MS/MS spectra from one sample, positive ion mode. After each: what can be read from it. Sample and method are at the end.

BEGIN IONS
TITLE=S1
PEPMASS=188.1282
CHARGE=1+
83.0861 22 C6H11+
93.0704 17 C7H9+
107.0859 15 C8H11+
111.0808 100 C7H11O+
114.0916 10
125.0963 91 C8H13O+
129.0912 3
153.0555 2
153.0910 49 C9H13O2+
171.1016 15 C9H15O3+
END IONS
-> Ion formula C9H18NO3+; adduct and structure open. Retention time: 4.2 min.

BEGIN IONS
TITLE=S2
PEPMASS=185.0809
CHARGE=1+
85.0290 6 C4H5O2+
97.0653 15 C6H9O+
107.0859 5 C8H11+
109.0652 5 C7H9O+
111.0444 100 C6H7O2+
125.0599 66 C7H9O2+
125.0961 5
139.1118 10
153.0547 83 C8H9O3+
185.0822 14 precursor
END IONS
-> Ion formula C9H13O4+; adduct and structure open. Retention time: 4.2 min.

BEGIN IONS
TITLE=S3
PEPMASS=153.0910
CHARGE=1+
79.0549 3
91.0548 8 C7H7+
93.0340 4 C6H5O+
93.0704 68 C7H9+
95.0497 6 C6H7O+
107.0860 7 C8H11+
111.0808 100 C7H11O+
125.0963 5 C8H13O+
135.0806 5 C9H11O+
153.0911 14 precursor
END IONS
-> Ion formula C9H13O2+; adduct and structure open. Retention time: 4.3 min.

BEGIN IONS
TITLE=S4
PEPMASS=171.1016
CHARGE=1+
83.0498 11
83.0861 24 C6H11+
93.0704 31 C7H9+
97.0289 8
107.0859 29 C8H11+
111.0444 68
111.0808 100 C7H11O+
125.0963 76 C8H13O+
139.0390 5
153.0910 18 C9H13O2+
END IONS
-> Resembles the [M+H]+ spectrum of 3-phenyllactic acid (O=C(O)C(O)Cc1ccccc1, m/z 167.0703); the precursor differs by +H4. Formula C9H14O3, [M+H]+. Treat the relationship as a lead only. Retention time: 4.3 min.

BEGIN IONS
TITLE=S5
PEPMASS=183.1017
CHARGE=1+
95.0861 38 C7H11+
109.0652 15 C7H9O+
119.0858 18 C9H11+
121.1015 12 C9H13+
123.0807 100 C8H11O+
125.0600 17 C7H9O2+
137.0962 16 C9H13O+
147.0806 22 C10H11O+
165.0912 33 C10H13O2+
183.1016 21 precursor
END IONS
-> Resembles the [M+H]+ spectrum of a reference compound (COc1ccc(OC)c(CCN)c1, m/z 182.1176); the precursor differs by +O -HN. So [M+H]+ of C10H14O3. The formula is firmer than the structure. Retention time: 4.4 min.

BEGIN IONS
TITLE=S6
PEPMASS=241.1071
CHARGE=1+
121.0651 11 C8H9O+
135.0806 9 C9H11O+
139.0755 69 C8H11O2+
149.0597 8 C9H9O2+
163.0754 23 C10H11O2+
167.0704 8 C9H11O3+
181.0860 100 C10H13O3+
209.0807 17 C11H13O4+
223.0961 6 C12H15O4+
241.1071 8 precursor
END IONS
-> Ion formula C12H17O5+; adduct and structure open. Retention time: 4.5 min.

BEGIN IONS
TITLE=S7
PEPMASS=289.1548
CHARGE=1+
95.0498 3 C6H7O+
105.0703 3 C8H9+
109.0653 3 C7H9O+
113.0601 5 C6H9O2+
175.0869 43 C10H11N2O+
193.0862 3 C11H13O3+
229.1321 3
242.1054 3
257.1287 55 C15H17N2O2+
289.1549 100 precursor
END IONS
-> Likely formula C16H20N2O3 ([M+H]+, ion C16H21N2O3+). Retention time: 4.5 min.

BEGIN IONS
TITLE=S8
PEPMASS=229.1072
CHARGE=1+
105.0703 24 C8H9+
109.0652 100 C7H9O+
137.0598 41 C8H9O2+
141.0911 12 C8H13O2+
151.0754 21 C9H11O2+
155.0703 10 C8H11O3+
169.0860 11 C9H13O3+
179.0703 36 C10H11O3+
183.1017 27 C10H15O3+
211.0966 13 C11H15O4+
END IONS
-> Likely formula C11H16O5 ([M+H]+, ion C11H17O5+). Retention time: 4.6 min.

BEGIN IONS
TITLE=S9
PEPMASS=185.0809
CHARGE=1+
79.0549 39 C6H7+
97.0653 13 C6H9O+
107.0496 30 C7H7O+
107.0859 17 C8H11+
111.0444 77 C6H7O2+
111.0807 13 C7H11O+
125.0600 38 C7H9O2+
135.0442 100 C8H7O2+
153.0547 41 C8H9O3+
171.0652 13 C8H11O4+
END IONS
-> Ion formula C9H13O4+; adduct and structure open. Retention time: 4.6 min.

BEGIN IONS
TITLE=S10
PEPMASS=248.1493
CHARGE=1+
83.0861 40 C6H11+
107.0859 79 C8H11+
129.0912 46 C7H13O2+
135.0806 49 C9H11O+
141.0547 72
163.0754 57 C10H11O2+
181.0860 38 C10H13O3+
195.1017 67 C11H15O3+
199.0966 83 C10H15O4+
213.1122 100 C11H17O4+
END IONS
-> Likely formula C11H18O5 ([M+NH4]+, ion C11H22NO5+). Retention time: 4.7 min.

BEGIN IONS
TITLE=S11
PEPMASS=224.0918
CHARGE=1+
122.0603 19 C7H8NO+
136.0758 31 C8H10NO+
150.0548 12 C8H8NO2+
164.0704 48 C9H10NO2+
168.1021 14 C9H14NO2+
192.0656 91 C10H10NO3+
196.0969 63 C10H14NO3+
206.1169 17
215.1774 24
224.0919 100 precursor
END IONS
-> Ion formula C11H14NO4+; adduct and structure open. Retention time: 4.7 min.

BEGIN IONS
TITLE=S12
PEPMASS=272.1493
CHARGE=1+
109.0652 15 C7H9O+
111.0444 100 C6H7O2+
121.1015 12 C9H13+
123.1171 10 C9H15+
139.1118 15 C9H15O+
167.1068 87 C10H15O2+
209.1173 21 C12H17O3+
219.1017 13 C13H15O3+
237.1123 16 C13H17O4+
255.1228 47 C13H19O5+
END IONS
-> Ion formula C13H22NO5+; adduct and structure open. Retention time: 4.7 min.

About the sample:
Source given for the study: environmental samples
MS platform: Q Exactive
Extract: solid-phase extraction, PPL cartridge
Setting: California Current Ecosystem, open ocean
Material: seawater dissolved organic matter
Title: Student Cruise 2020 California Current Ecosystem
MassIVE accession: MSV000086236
